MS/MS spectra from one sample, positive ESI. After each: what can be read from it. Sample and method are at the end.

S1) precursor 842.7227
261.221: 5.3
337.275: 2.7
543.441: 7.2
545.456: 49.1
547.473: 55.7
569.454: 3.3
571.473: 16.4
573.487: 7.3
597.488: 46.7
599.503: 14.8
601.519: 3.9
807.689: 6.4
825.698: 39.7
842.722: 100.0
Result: triacylglycerol; TG 50:5; C53H92O6; [M+NH4]+. Only the total of carbons and double bonds is known. tR 584 s.
Assigned peaks: 261.221: C18H29O+ | 337.275: C21H37O3+ | 543.441: C35H59O4+ | 545.456: C35H61O4+ | 547.473: C35H63O4+ | 569.454: C37H61O4+ | 571.473: C37H63O4+ | 573.487: C37H65O4+ | 597.488: C39H65O4+ | 599.503: C39H67O4+ | 601.519: C39H69O4+ | 807.689: C53H91O5+ (H2O + NH3 lost) | 825.698: C53H93O6+ (NH3 lost) | 842.722: precursor

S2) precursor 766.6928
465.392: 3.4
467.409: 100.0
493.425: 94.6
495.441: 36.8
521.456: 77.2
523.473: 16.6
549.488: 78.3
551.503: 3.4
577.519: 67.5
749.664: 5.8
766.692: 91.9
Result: Lipid: TG 44:1 (C47H88O6, [M+NH4]+). Only the total of carbons and double bonds is known. tR 587 s.
Assigned peaks: 467.409: C29H55O4+ | 493.425: C31H57O4+ | 495.441: C31H59O4+ | 521.456: C33H61O4+ | 523.473: C33H63O4+ | 549.488: C35H65O4+ | 577.519: C37H69O4+ | 749.664: C47H89O6+ (NH3 lost) | 766.692: precursor

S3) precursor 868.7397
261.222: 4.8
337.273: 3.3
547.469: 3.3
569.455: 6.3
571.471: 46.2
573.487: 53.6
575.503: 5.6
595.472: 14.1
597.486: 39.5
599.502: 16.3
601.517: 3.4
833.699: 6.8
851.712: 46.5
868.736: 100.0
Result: triacylglycerol; TG 52:6; C55H94O6; [M+NH4]+. tR 587 s.
Assigned peaks: 261.222: C18H29O+ | 337.273: C21H37O3+ | 547.469: C35H63O4+ | 569.455: C37H61O4+ | 571.471: C37H63O4+ | 573.487: C37H65O4+ | 575.503: C37H67O4+ | 595.472: C39H63O4+ | 597.486: C39H65O4+ | 599.502: C39H67O4+ | 601.517: C39H69O4+ | 833.699: C55H93O5+ (H2O + NH3 lost) | 851.712: C55H95O6+ (NH3 lost) | 868.736: precursor

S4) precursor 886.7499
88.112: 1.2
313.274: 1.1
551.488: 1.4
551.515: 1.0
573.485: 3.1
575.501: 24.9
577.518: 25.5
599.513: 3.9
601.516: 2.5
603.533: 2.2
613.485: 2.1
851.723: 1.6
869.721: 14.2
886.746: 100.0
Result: Tentative composition C55H100NO7+. tR 588 s.
Assigned peaks: 313.274: C19H37O3+ | 551.515: C39H67O+ | 573.485: C37H65O4+ | 575.501: C37H67O4+ | 577.518: C37H69O4+ | 601.516: C39H69O4+ | 603.533: C39H71O4+ | 613.485: C39H65O5+ | 869.721: C55H97O7+ (NH3 lost) | 886.746: precursor

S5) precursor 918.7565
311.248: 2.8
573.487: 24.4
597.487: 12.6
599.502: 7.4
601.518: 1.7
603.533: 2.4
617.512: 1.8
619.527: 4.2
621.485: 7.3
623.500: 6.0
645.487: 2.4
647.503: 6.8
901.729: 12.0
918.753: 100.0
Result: Lipid: TG 56:9 (C59H96O6, [M+NH4]+). Sum composition; the individual chains are not resolved. tR 590 s.
Assigned peaks: 573.487: C37H65O4+ | 597.487: C39H65O4+ | 599.502: C39H67O4+ | 601.518: C39H69O4+ | 603.533: C39H71O4+ | 617.512: C39H69O5+ | 619.527: C39H71O5+ | 621.485: C41H65O4+ | 623.500: C41H67O4+ | 645.487: C43H65O4+ | 647.503: C43H67O4+ | 901.729: C59H97O6+ (NH3 lost) | 918.753: precursor

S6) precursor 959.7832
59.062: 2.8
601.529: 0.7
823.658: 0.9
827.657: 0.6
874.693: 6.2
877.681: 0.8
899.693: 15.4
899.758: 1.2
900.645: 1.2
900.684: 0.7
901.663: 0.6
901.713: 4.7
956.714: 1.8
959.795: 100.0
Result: Ion formula C61H103N2O6+; adduct and structure open. This ion alone may not settle the call. Confidence 0.97. tR 591 s.
Assigned peaks: 823.658: C51H87N2O6+ | 874.693: C56H92NO6+ (C5H11N lost) | 899.693: C58H93NO6+• | 899.758: C59H99N2O4+ (C2H4O2 lost) | 901.713: C58H95NO6+•

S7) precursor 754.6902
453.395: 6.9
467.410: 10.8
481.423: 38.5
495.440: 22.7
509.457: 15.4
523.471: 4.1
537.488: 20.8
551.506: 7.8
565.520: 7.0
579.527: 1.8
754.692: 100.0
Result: [M+NH4]+ of TG 43:0, C46H88O6 (rule-based lipid annotation). Only the total of carbons and double bonds is known. tR 594 s.
Assigned peaks: 453.395: C28H53O4+ | 467.410: C29H55O4+ | 481.423: C30H57O4+ | 495.440: C31H59O4+ | 509.457: C32H61O4+ | 523.471: C33H63O4+ | 537.488: C34H65O4+ | 551.506: C35H67O4+ | 565.520: C36H69O4+ | 754.692: precursor

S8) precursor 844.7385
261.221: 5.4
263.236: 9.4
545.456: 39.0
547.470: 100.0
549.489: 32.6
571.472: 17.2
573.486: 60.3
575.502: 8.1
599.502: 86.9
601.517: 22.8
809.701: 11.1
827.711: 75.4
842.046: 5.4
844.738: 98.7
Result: [M+NH4]+ of TG 50:4, C53H94O6 (rule-based lipid annotation). Only the total of carbons and double bonds is known. tR 594 s.
Assigned peaks: 261.221: C18H29O+ | 263.236: C18H31O+ | 545.456: C35H61O4+ | 547.470: C35H63O4+ | 549.489: C35H65O4+ | 571.472: C37H63O4+ | 573.486: C37H65O4+ | 575.502: C37H67O4+ | 599.502: C39H67O4+ | 601.517: C39H69O4+ | 809.701: C53H93O5+ (H2O + NH3 lost) | 827.711: C53H95O6+ (NH3 lost) | 844.738: precursor

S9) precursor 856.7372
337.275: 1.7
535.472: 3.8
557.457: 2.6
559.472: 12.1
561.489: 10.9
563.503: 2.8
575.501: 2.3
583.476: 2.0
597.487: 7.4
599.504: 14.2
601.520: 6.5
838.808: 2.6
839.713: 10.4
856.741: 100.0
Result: Lipid: TG 51:5 (C54H94O6, [M+NH4]+). Only the total of carbons and double bonds is known. tR 595 s.
Assigned peaks: 337.275: C21H37O3+ | 535.472: C34H63O4+ | 557.457: C36H61O4+ | 559.472: C36H63O4+ | 561.489: C36H65O4+ | 563.503: C36H67O4+ | 575.501: C37H67O4+ | 583.476: C38H63O4+ | 597.487: C39H65O4+ | 599.504: C39H67O4+ | 601.520: C39H69O4+ | 839.713: C54H95O6+ (NH3 lost) | 856.741: precursor

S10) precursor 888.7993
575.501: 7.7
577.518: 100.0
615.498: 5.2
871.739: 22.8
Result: Likely formula C56H102O6 ([M+NH4]+, ion C56H106NO6+). Confidence 0.91. tR 596 s.
Assigned peaks: 575.501: C37H67O4+ | 577.518: C37H69O4+

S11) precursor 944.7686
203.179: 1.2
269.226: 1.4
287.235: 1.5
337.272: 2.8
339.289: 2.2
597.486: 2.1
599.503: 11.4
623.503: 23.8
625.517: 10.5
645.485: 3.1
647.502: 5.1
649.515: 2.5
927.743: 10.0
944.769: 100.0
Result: Lipid: TG 58:10 (C61H98O6, [M+NH4]+). tR 596 s.
Assigned peaks: 203.179: C15H23+ | 269.226: C20H29+ | 287.235: C20H31O+ | 337.272: C21H37O3+ | 339.289: C21H39O3+ | 597.486: C39H65O4+ | 599.503: C39H67O4+ | 623.503: C41H67O4+ | 625.517: C41H69O4+ | 645.485: C43H65O4+ | 647.502: C43H67O4+ | 649.515: C43H69O4+ | 927.743: C61H99O6+ (NH3 lost) | 944.769: precursor

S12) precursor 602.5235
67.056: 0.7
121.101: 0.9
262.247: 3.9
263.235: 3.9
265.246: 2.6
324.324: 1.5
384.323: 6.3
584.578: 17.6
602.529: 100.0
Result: No confident match or formula. tR 597 s.

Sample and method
Run type: pooled QC
Method: reversed-phase LC-MS QTOF positive mode
Data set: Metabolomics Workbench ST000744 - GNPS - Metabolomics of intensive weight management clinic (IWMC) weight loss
